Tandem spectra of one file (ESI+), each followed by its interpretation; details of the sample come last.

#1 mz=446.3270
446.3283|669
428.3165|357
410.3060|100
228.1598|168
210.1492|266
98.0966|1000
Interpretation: Ion formula C27H44NO4+; adduct and structure open. Class: Steroids and steroid derivatives. It comes off at 612 s.
Peaks:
  98.0966 C6H12N+
  210.1492 C12H20NO2+
  228.1598 C12H22NO3+
  410.3060 C27H40NO2+ (2 H2O lost)
  428.3165 C27H42NO3+ (H2O lost)
  446.3283 precursor

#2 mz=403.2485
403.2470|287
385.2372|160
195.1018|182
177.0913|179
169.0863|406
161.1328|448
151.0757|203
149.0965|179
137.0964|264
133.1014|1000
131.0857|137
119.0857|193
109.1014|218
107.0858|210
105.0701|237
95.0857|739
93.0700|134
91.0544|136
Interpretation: Ion formula C24H35O5+; adduct and structure open. It comes off at 630 s.
Peaks:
  91.0544 C7H7+
  93.0700 C7H9+
  95.0857 C7H11+
  105.0701 C8H9+
  107.0858 C8H11+
  109.1014 C8H13+
  119.0857 C9H11+
  131.0857 C10H11+
  137.0964 C9H13O+
  149.0965 C10H13O+
  151.0757 C9H11O2+
  161.1328 C12H17+
  169.0863 C9H13O3+
  177.0913 C11H13O2+
  195.1018 C11H15O3+
  385.2372 C24H33O4+ (H2O lost)
  403.2470 precursor

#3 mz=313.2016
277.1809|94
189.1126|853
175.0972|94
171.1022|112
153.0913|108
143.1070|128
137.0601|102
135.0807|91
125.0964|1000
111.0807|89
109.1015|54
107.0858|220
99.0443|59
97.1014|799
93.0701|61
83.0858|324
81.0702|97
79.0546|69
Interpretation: Ion formula probably C17H29O5+. It comes off at 535 s.
Peaks:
  79.0546 C6H7+
  81.0702 C6H9+
  83.0858 C6H11+
  93.0701 C7H9+
  97.1014 C7H13+
  99.0443 C5H7O2+
  107.0858 C8H11+
  109.1015 C8H13+
  111.0807 C7H11O+
  125.0964 C8H13O+ (C9H16O4 lost)
  135.0807 C9H11O+ (C8H18O4 lost)
  137.0601 C8H9O2+ (C9H20O3 lost)
  143.1070 C8H15O2+ (C9H14O3 lost)
  153.0913 C9H13O2+ (C8H16O3 lost)
  171.1022 C9H15O3+ (C8H14O2 lost)
  175.0972 C8H15O4+ (C9H14O lost)
  189.1126 C9H17O4+ (C8H12O lost)
  277.1809 C17H25O3+ (2 H2O lost)

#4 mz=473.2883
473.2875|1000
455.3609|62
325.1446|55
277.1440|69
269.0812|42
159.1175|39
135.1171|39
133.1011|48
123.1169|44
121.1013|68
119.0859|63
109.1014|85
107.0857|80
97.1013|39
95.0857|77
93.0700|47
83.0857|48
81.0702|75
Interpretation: Likely formula C26H42O6 ([M+Na]+, ion C26H42NaO6+). Another ion of the same compound would help confirm this. It comes off at 649 s.
Peaks:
  81.0702 C6H9+
  83.0857 C6H11+
  93.0700 C7H9+
  95.0857 C7H11+
  97.1013 C7H13+
  107.0857 C8H11+
  109.1014 C8H13+
  119.0859 C9H11+
  121.1013 C9H13+
  123.1169 C9H15+
  135.1171 C10H15+
  159.1175 C12H15+
  277.1440 C16H21O4+ (C10H21NaO2 lost)
  473.2875 precursor

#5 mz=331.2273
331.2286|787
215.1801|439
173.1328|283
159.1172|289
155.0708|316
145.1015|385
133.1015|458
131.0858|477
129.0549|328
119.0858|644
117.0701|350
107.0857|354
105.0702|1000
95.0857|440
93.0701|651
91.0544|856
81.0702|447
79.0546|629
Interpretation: Ion formula C21H31O3+; adduct and structure open. It comes off at 546 s.
Peaks:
  79.0546 C6H7+
  81.0702 C6H9+
  91.0544 C7H7+
  93.0701 C7H9+
  95.0857 C7H11+
  105.0702 C8H9+
  107.0857 C8H11+
  117.0701 C9H9+
  119.0858 C9H11+
  129.0549 C6H9O3+
  131.0858 C10H11+
  145.1015 C11H13+ (C10H18O3 lost)
  155.0708 C8H11O3+ (C13H20 lost)
  159.1172 C12H15+ (C9H16O3 lost)
  173.1328 C13H17+ (C8H14O3 lost)
  215.1801 C16H23+ (C5H8O3 lost)
  331.2286 precursor

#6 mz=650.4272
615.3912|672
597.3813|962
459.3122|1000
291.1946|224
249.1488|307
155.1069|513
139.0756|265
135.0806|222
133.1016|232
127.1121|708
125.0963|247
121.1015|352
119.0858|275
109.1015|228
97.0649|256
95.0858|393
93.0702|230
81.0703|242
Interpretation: Likely formula C36H56O9 ([M+NH4]+, ion C36H60NO9+). It comes off at 690 s.
Peaks:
  81.0703 C6H9+
  93.0702 C7H9+
  95.0858 C7H11+
  97.0649 C6H9O+
  109.1015 C8H13+
  119.0858 C9H11+
  121.1015 C9H13+
  125.0963 C8H13O+
  127.1121 C8H15O+
  135.0806 C9H11O+
  139.0756 C8H11O2+
  155.1069 C9H15O2+
  249.1488 C15H21O3+
  459.3122 C28H43O5+ (C8H17NO4 lost)
  597.3813 C36H53O7+ (2 H2O + NH3 lost)
  615.3912 C36H55O8+ (H2O + NH3 lost)

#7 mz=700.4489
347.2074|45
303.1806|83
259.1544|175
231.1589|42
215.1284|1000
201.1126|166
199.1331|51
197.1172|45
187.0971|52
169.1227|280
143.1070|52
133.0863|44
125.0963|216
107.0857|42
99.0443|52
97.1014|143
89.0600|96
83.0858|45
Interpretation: Likely formula C33H62O14 ([M+NH4]+, ion C33H66NO14+). It comes off at 522 s.
Peaks:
  83.0858 C6H11+
  89.0600 C4H9O2+
  97.1014 C7H13+
  99.0443 C5H7O2+
  107.0857 C8H11+
  125.0963 C8H13O+
  143.1070 C8H15O2+
  169.1227 C10H17O2+
  187.0971 C9H15O4+
  197.1172 C11H17O3+
  199.1331 C11H19O3+
  201.1126 C10H17O4+
  215.1284 C11H19O4+
  231.1589 C12H23O4+
  259.1544 C13H23O5+
  303.1806 C15H27O6+
  347.2074 C17H31O7+

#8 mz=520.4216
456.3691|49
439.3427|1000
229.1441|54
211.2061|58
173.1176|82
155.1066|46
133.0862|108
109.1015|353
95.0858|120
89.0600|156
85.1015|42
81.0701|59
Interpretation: Likely formula C28H54O7 ([M+NH4]+, ion C28H58NO7+). It comes off at 705 s.
Peaks:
  81.0701 C6H9+
  85.1015 C6H13+
  95.0858 C7H11+
  109.1015 C8H13+
  155.1066 C9H15O2+
  173.1176 C9H17O3+
  211.2061 C14H27O+
  229.1441 C12H21O4+
  439.3427 C26H47O5+ (C2H11NO2 lost)
  456.3691 C26H50NO5+ (C2H8O2 lost)

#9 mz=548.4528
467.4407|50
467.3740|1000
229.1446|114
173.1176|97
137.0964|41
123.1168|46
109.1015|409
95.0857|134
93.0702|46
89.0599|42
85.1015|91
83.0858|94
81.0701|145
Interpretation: Likely formula C30H58O7 ([M+NH4]+, ion C30H62NO7+). It comes off at 739 s.
Peaks:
  81.0701 C6H9+
  83.0858 C6H11+
  85.1015 C6H13+
  93.0702 C7H9+
  95.0857 C7H11+
  109.1015 C8H13+
  123.1168 C9H15+
  137.0964 C9H13O+
  173.1176 C9H17O3+
  229.1446 C12H21O4+
  467.3740 C28H51O5+ (C2H11NO2 lost)

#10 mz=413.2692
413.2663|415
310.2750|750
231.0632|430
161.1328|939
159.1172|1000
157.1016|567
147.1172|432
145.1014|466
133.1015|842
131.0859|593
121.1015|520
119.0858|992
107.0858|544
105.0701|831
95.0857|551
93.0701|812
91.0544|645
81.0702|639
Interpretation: Likely formula C26H36O4 ([M+H]+, ion C26H37O4+). It comes off at 568 s.
Peaks:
  81.0702 C6H9+
  91.0544 C7H7+
  93.0701 C7H9+
  95.0857 C7H11+
  105.0701 C8H9+
  107.0858 C8H11+
  119.0858 C9H11+
  121.1015 C9H13+
  131.0859 C10H11+
  145.1014 C11H13+
  147.1172 C11H15+
  157.1016 C12H13+
  159.1172 C12H15+
  161.1328 C12H17+
  413.2663 precursor

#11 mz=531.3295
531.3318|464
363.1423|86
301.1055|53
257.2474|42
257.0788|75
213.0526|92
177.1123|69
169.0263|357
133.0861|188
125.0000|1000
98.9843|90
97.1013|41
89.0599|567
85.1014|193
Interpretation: Likely formula C24H51O10P ([M+H]+, ion C24H52O10P+). It comes off at 617 s.
Peaks:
  85.1014 C6H13+
  89.0599 C4H9O2+
  97.1013 C7H13+
  98.9843 H4O4P+
  125.0000 C2H6O4P+
  169.0263 C4H10O5P+
  177.1123 C8H17O4+
  213.0526 C6H14O6P+
  257.0788 C8H18O7P+
  257.2474 C16H33O2+
  301.1055 C10H22O8P+
  363.1423 C12H28O10P+ (C12H24 lost)
  531.3318 precursor
Structure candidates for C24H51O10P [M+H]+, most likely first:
  CCCCCCCCCCCCOCCOCCOCCOCCOCCOCCOP(=O)(O)O (in silico), p=0.21
  something else, p=0.79

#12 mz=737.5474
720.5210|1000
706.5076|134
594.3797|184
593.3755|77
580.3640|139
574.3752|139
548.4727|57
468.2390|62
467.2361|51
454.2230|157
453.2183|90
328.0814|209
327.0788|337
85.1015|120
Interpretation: Level 4: C40H78N2O6S | [M+Na]+. It comes off at 718 s.
Peaks:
  85.1015 C6H13+
  454.2230 C21H37NNaO6S+
  468.2390 C22H39NNaO6S+
  548.4727 C31H66NO4S+ (C9H12NNaO2 lost)
  580.3640 C30H55NNaO6S+ (C10H23N lost)
  594.3797 C31H57NNaO6S+ (C9H21N lost)
  706.5076 C39H73NNaO6S+ (CH5N lost)
  720.5210 C40H75NNaO6S+ (NH3 lost)

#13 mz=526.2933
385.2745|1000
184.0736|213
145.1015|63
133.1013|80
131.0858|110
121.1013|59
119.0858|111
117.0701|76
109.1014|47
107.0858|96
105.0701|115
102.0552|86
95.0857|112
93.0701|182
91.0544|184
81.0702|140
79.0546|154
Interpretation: Ion formula C27H45NO7P+; adduct and structure open. It comes off at 596 s.
Peaks:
  79.0546 C6H7+
  81.0702 C6H9+
  91.0544 C7H7+
  93.0701 C7H9+
  95.0857 C7H11+
  102.0552 C4H8NO2+
  105.0701 C8H9+
  107.0858 C8H11+
  109.1014 C8H13+
  117.0701 C9H9+
  119.0858 C9H11+
  121.1013 C9H13+
  131.0858 C10H11+
  145.1015 C11H13+
  184.0736 C5H15NO4P+
  385.2745 C25H37O3+ (C2H8NO4P lost)

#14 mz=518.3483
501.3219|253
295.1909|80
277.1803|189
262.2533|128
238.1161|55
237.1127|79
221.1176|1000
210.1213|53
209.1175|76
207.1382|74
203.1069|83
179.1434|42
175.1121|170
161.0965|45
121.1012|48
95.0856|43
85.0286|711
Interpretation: Likely formula C30H44O6 ([M+NH4]+, ion C30H48NO6+). It comes off at 666 s.
Peaks:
  85.0286 C4H5O2+
  95.0856 C7H11+
  121.1012 C9H13+
  161.0965 C11H13O+
  175.1121 C12H15O+
  179.1434 C12H19O+
  203.1069 C13H15O2+
  207.1382 C13H19O2+
  209.1175 C12H17O3+
  221.1176 C13H17O3+
  237.1127 C13H17O4+
  262.2533 C18H32N+
  277.1803 C17H25O3+
  295.1909 C17H27O4+
  501.3219 C30H45O6+ (NH3 lost)

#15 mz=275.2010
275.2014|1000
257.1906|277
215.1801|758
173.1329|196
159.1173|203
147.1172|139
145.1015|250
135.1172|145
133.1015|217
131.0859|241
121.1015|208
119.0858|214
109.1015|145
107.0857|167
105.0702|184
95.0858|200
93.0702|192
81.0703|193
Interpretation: Ion formula C18H27O2+; adduct and structure open. It comes off at 547 s.
Peaks:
  81.0703 C6H9+ (C12H18O2 lost)
  93.0702 C7H9+ (C11H18O2 lost)
  95.0858 C7H11+ (C11H16O2 lost)
  105.0702 C8H9+ (C10H18O2 lost)
  107.0857 C8H11+ (C10H16O2 lost)
  109.1015 C8H13+ (C10H14O2 lost)
  119.0858 C9H11+ (C9H16O2 lost)
  121.1015 C9H13+ (C9H14O2 lost)
  131.0859 C10H11+ (C8H16O2 lost)
  135.1172 C10H15+ (C8H12O2 lost)
  145.1015 C11H13+ (C7H14O2 lost)
  147.1172 C11H15+ (C7H12O2 lost)
  159.1173 C12H15+ (C6H12O2 lost)
  173.1329 C13H17+ (C5H10O2 lost)
  215.1801 C16H23+ (C2H4O2 lost)
  257.1906 C18H25O+ (H2O lost)
  275.2014 precursor

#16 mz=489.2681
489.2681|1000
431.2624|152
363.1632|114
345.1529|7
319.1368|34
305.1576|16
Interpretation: Likely formula C22H42O10 ([M+Na]+, ion C22H42NaO10+). It comes off at 559 s.
Peaks:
  305.1576 C12H26NaO7+ (C10H16O3 lost)
  319.1368 C12H24NaO8+ (C10H18O2 lost)
  345.1529 C14H26NaO8+ (C8H16O2 lost)
  363.1632 C14H28NaO9+ (C8H14O lost)
  431.2624 C20H40NaO8+ (C2H2O2 lost)
  489.2681 precursor
Structure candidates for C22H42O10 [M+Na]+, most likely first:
  CCCCCCCC(=O)OCCOCCOCCOCCOCCOCCOCC(=O)O, p=0.43
  CCCCC(CC)C(=O)OCCOCCOCCOCCOCCOCCOCC(=O)O, p=0.28
  something else, p=0.29

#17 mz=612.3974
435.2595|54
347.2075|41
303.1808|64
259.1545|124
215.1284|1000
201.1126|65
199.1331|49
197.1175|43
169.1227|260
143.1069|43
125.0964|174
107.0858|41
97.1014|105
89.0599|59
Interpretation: Likely formula C29H54O12 ([M+NH4]+, ion C29H58NO12+). It comes off at 521 s.
Peaks:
  89.0599 C4H9O2+
  97.1014 C7H13+
  107.0858 C8H11+
  125.0964 C8H13O+
  143.1069 C8H15O2+
  169.1227 C10H17O2+
  197.1175 C11H17O3+
  199.1331 C11H19O3+
  201.1126 C10H17O4+
  215.1284 C11H19O4+
  259.1545 C13H23O5+
  303.1808 C15H27O6+
  347.2075 C17H31O7+
  435.2595 C21H39O9+ (C8H19NO3 lost)

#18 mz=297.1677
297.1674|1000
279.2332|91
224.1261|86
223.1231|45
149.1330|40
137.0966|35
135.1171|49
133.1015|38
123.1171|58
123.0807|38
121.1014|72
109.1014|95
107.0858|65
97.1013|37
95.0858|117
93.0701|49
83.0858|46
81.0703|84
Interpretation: Ion formula C14H26NaO5+; adduct and structure open. Another ion of the same compound would help confirm this. It comes off at 622 s.
Peaks:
  81.0703 C6H9+
  83.0858 C6H11+
  93.0701 C7H9+
  95.0858 C7H11+
  97.1013 C7H13+
  107.0858 C8H11+ (C6H15NaO5 lost)
  109.1014 C8H13+ (C6H13NaO5 lost)
  121.1014 C9H13+ (C5H13NaO5 lost)
  123.0807 C8H11O+ (C6H15NaO4 lost)
  123.1171 C9H15+ (C5H11NaO5 lost)
  135.1171 C10H15+ (C4H11NaO5 lost)
  137.0966 C9H13O+ (C5H13NaO4 lost)
  149.1330 C11H17+ (C3H9NaO5 lost)
  297.1674 precursor

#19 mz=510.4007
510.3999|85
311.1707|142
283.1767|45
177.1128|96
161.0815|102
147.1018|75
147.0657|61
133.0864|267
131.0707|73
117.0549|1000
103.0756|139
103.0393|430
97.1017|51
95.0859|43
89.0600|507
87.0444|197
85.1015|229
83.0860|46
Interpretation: Likely formula C26H52O8 ([M+NH4]+, ion C26H56NO8+). It comes off at 674 s.
Peaks:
  83.0860 C6H11+
  85.1015 C6H13+
  87.0444 C4H7O2+
  89.0600 C4H9O2+
  95.0859 C7H11+
  97.1017 C7H13+
  103.0393 C4H7O3+
  103.0756 C5H11O2+
  117.0549 C5H9O3+
  131.0707 C6H11O3+
  147.0657 C6H11O4+
  147.1018 C7H15O3+
  161.0815 C7H13O4+
  177.1128 C8H17O4+
  283.1767 C12H27O7+
  311.1707 C13H27O8+ (C13H29N lost)
  510.3999 precursor
Structure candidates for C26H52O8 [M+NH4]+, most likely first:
  CCCCCCCCCCCCCOCCOCCOCCOCCOCCOCC(=O)OC, p=0.52
  something else, p=0.48

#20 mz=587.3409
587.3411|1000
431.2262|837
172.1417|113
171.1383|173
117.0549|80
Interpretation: Likely formula C28H52O11 ([M+Na]+, ion C28H52NaO11+). Another ion of the same compound would help confirm this. It comes off at 592 s.
Peaks:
  117.0549 C5H9O3+
  171.1383 C10H19O2+
  431.2262 C19H36NaO9+ (C9H16O2 lost)
  587.3411 precursor

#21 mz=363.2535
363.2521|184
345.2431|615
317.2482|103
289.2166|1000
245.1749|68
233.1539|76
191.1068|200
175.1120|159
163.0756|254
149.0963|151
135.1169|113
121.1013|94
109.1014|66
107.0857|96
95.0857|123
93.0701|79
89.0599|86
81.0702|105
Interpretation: Ion formula C22H35O4+; adduct and structure open. It comes off at 649 s.
Peaks:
  81.0702 C6H9+
  93.0701 C7H9+
  95.0857 C7H11+
  107.0857 C8H11+
  109.1014 C8H13+
  121.1013 C9H13+
  135.1169 C10H15+
  149.0963 C10H13O+
  163.0756 C10H11O2+
  175.1120 C12H15O+ (C10H20O3 lost)
  191.1068 C12H15O2+ (C10H20O2 lost)
  233.1539 C15H21O2+ (C7H14O2 lost)
  245.1749 C13H25O4+ (C9H10 lost)
  289.2166 C19H29O2+ (C3H6O2 lost)
  317.2482 C21H33O2+ (CH2O2 lost)
  345.2431 C22H33O3+ (H2O lost)
  363.2521 precursor

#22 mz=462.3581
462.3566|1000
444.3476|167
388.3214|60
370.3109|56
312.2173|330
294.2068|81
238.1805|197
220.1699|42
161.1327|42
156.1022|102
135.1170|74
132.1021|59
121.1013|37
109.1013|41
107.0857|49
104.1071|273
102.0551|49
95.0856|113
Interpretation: Ion formula C28H48NO4+; adduct and structure open. It comes off at 595 s.
Peaks:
  95.0856 C7H11+
  102.0551 C4H8NO2+
  104.1071 C5H14NO+
  107.0857 C8H11+
  109.1013 C8H13+
  121.1013 C9H13+
  132.1021 C6H14NO2+
  135.1170 C10H15+
  156.1022 C8H14NO2+
  161.1327 C12H17+
  220.1699 C14H22NO+
  238.1805 C14H24NO2+
  294.2068 C17H28NO3+ (C11H20O lost)
  312.2173 C17H30NO4+ (C11H18 lost)
  370.3109 C25H40NO+ (C3H8O3 lost)
  388.3214 C25H42NO2+ (C3H6O2 lost)
  444.3476 C28H46NO3+ (H2O lost)
  462.3566 precursor

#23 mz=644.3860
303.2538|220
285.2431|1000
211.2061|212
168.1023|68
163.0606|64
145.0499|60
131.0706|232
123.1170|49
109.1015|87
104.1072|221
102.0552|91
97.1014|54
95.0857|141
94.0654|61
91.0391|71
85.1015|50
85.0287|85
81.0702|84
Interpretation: Ion formula C29H58NO14+; adduct and structure open. It comes off at 569 s.
Peaks:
  81.0702 C6H9+
  85.0287 C4H5O2+
  85.1015 C6H13+
  91.0391 C3H7O3+
  95.0857 C7H11+
  97.1014 C7H13+
  109.1015 C8H13+
  123.1170 C9H15+
  131.0706 C6H11O3+
  145.0499 C6H9O4+
  163.0606 C6H11O5+
  168.1023 C9H14NO2+
  211.2061 C14H27O+
  285.2431 C17H33O3+
  303.2538 C17H35O4+

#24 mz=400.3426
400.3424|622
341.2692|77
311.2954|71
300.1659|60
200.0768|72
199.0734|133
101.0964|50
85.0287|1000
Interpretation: [M+H]+ of CAR 16:0, C23H45NO4 (rule-based lipid annotation). It comes off at 765 s.
Peaks:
  85.0287 C4H5O2+
  101.0964 C6H13O+
  311.2954 C20H39O2+ (C3H7NO2 lost)
  341.2692 C20H37O4+ (C3H9N lost)
  400.3424 precursor

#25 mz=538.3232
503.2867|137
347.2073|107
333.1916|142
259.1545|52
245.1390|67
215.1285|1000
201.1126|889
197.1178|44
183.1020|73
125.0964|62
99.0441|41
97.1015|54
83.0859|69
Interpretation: Likely formula C25H44O11 ([M+NH4]+, ion C25H48NO11+). It comes off at 504 s.
Peaks:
  83.0859 C6H11+
  97.1015 C7H13+
  99.0441 C5H7O2+
  125.0964 C8H13O+
  183.1020 C10H15O3+
  197.1178 C11H17O3+
  201.1126 C10H17O4+
  215.1285 C11H19O4+
  245.1390 C12H21O5+
  259.1545 C13H23O5+
  333.1916 C16H29O7+
  347.2073 C17H31O7+ (C8H17NO4 lost)
  503.2867 C25H43O10+ (H2O + NH3 lost)
Structure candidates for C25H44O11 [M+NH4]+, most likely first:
  O=C(O)CCCCCCCC(=O)OCCOCCOCCOCCOC(=O)CCCCCCC(=O)O (in silico), p=0.15
  something else, p=0.85

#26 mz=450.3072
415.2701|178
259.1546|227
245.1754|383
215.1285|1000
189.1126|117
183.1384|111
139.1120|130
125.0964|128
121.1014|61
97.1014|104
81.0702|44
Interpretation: Likely formula C22H40O8 ([M+NH4]+, ion C22H44NO8+). It comes off at 560 s.
Peaks:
  81.0702 C6H9+
  97.1014 C7H13+
  121.1014 C9H13+
  125.0964 C8H13O+
  139.1120 C9H15O+
  183.1384 C11H19O2+
  189.1126 C9H17O4+
  215.1285 C11H19O4+
  245.1754 C13H25O4+
  259.1546 C13H23O5+ (C9H21NO3 lost)
  415.2701 C22H39O7+ (H2O + NH3 lost)

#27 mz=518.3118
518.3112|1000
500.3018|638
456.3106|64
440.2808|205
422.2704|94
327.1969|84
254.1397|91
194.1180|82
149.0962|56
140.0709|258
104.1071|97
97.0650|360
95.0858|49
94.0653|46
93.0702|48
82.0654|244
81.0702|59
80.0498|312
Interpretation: Ion formula C29H44NO7+; adduct and structure open. It comes off at 576 s.
Peaks:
  80.0498 C5H6N+
  81.0702 C6H9+
  82.0654 C5H8N+
  93.0702 C7H9+
  94.0653 C6H8N+
  95.0858 C7H11+
  97.0650 C6H9O+
  104.1071 C5H14NO+
  140.0709 C7H10NO2+
  149.0962 C10H13O+
  194.1180 C11H16NO2+
  254.1397 C13H20NO4+
  327.1969 C21H27O3+ (C8H17NO4 lost)
  422.2704 C27H36NO3+ (C2H8O4 lost)
  440.2808 C27H38NO4+ (C2H6O3 lost)
  456.3106 C28H42NO4+ (CH2O3 lost)
  500.3018 C29H42NO6+ (H2O lost)
  518.3112 precursor

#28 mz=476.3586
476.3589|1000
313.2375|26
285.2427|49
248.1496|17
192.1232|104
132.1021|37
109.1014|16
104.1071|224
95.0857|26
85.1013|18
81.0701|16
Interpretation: Ion formula probably C25H50NO7+. It comes off at 619 s.
Peaks:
  81.0701 C6H9+
  85.1013 C6H13+
  95.0857 C7H11+
  104.1071 C5H14NO+
  109.1014 C8H13+
  132.1021 C6H14NO2+
  192.1232 C8H18NO4+
  248.1496 C11H22NO5+
  285.2427 C17H33O3+ (C8H17NO4 lost)
  313.2375 C18H33O4+ (C7H17NO3 lost)
  476.3589 precursor

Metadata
Source given for the study: environmental samples
Instrument: Q Exactive
This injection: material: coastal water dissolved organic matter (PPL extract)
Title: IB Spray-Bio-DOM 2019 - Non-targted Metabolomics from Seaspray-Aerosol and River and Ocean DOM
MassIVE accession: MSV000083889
